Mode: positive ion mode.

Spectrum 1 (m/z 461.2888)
125.096 / 100
107.085 / 63 = C8H11+
93.070 / 50 = C7H9+
155.107 / 44 = C9H15O2+
71.049 / 42 = C4H7O+
99.044 / 42 = C5H7O2+
163.112 / 41 = C11H15O+
95.085 / 40 = C7H11+
149.096 / 36 = C10H13O+
127.111 / 36 = C8H15O+
119.085 / 36 = C9H11+
109.065 / 34 = C7H9O+
145.101 / 33 = C11H13+
81.070 / 31 = C6H9+
165.127 / 31 = C11H17O+
161.096 / 31 = C11H13O+
121.101 / 29
85.065 / 28 = C5H9O+
The ion is C27H41O6+. Confidence 0.93. It comes off at 297 s.

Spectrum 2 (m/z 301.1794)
301.179 / 100 = C19H25O3+ (precursor)
95.085 / 35 = C7H11+
145.101 / 31 = C11H13+ (C8H12O3 lost)
157.100 / 28 = C12H13+ (C7H12O3 lost)
93.070 / 26 = C7H9+
109.101 / 25 = C8H13+ (C11H12O3 lost)
163.112 / 24 = C11H15O+ (C8H10O2 lost)
81.070 / 24 = C6H9+
107.086 / 24 = C8H11+ (C11H14O3 lost)
119.085 / 23 = C9H11+ (C10H14O3 lost)
105.070 / 22 = C8H9+ (C11H16O3 lost)
173.133 / 20 = C13H17+ (C6H8O3 lost)
283.169 / 20 = C19H23O2+ (H2O lost)
121.101 / 20
67.055 / 20 = C5H7+
159.116 / 18 = C12H15+ (C7H10O3 lost)
131.085 / 18 = C10H11+ (C9H14O3 lost)
135.080 / 18
The ion is C19H25O3+. Confidence 0.99. It comes off at 294 s.

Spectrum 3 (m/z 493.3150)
137.060 / 100 = C8H9O2+
151.075 / 42 = C9H11O2+
125.096 / 35
163.075 / 32 = C10H11O2+
93.070 / 31 = C7H9+
109.065 / 30 = C7H9O+
99.044 / 29 = C5H7O2+
95.049 / 27 = C6H7O+
149.096 / 26 = C10H13O+
107.085 / 26 = C8H11+
133.101 / 23
135.081 / 23
95.086 / 23 = C7H11+
127.111 / 23 = C8H15O+
165.091 / 21 = C10H13O2+
109.101 / 20 = C8H13+
123.080 / 20
121.101 / 19
Best ion formula, uncertain: C28H45O7+. Confidence 0.63. It comes off at 289 s.

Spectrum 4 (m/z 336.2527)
336.253 / 100 = C20H34NO3+ (precursor)
290.211 / 26 = C18H28NO2+ (C2H6O lost)
125.096 / 9
81.070 / 9 = C6H9+
107.086 / 8 = C8H11+
123.080 / 8
109.065 / 7 = C7H9O+
149.096 / 7 = C10H13O+ (C10H21NO2 lost)
308.221 / 6 = C18H30NO3+ (C2H4 lost)
109.101 / 6 = C8H13+
97.065 / 6 = C6H9O+
93.070 / 6 = C7H9+
163.112 / 5 = C11H15O+ (C9H19NO2 lost)
133.101 / 5
119.086 / 5 = C9H11+
71.049 / 5 = C4H7O+
99.044 / 5 = C5H7O2+
121.101 / 5
The ion is C20H34NO3+. Confidence 1.00. It comes off at 288 s.

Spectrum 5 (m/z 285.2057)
95.085 / 100 = C7H11+ (C9H18O4 lost)
71.086 / 79 = C5H11+
99.080 / 60 = C6H11O+ (C10H18O3 lost)
81.070 / 57 = C6H9+
109.101 / 57 = C8H13+ (C8H16O4 lost)
83.085 / 50 = C6H11+
119.086 / 34 = C9H11+ (C7H18O4 lost)
121.101 / 27
145.101 / 27 = C11H13+ (C5H16O4 lost)
165.164 / 24 = C12H21+ (C4H8O4 lost)
107.085 / 17 = C8H11+ (C8H18O4 lost)
157.101 / 15
67.055 / 15 = C5H7+
105.070 / 14 = C8H9+ (C8H20O4 lost)
109.065 / 13 = C7H9O+ (C9H20O3 lost)
85.065 / 13 = C5H9O+
123.081 / 13
197.133 / 12 = C15H17+ (CH12O4 lost)
Ion C16H29O4+, likely [M+H]+ of C16H28O4; structure open. Confidence 0.91. It comes off at 295 s.

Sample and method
Organism or sample type: Homo sapiens
Instrument: Q Exactive
Extract: ethanol-water (9:1)
Material: stool
Method: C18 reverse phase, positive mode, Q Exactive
Time: visit 2
Treatment: sleep restriction/sleep loss
Study: ONR Primary - Stool
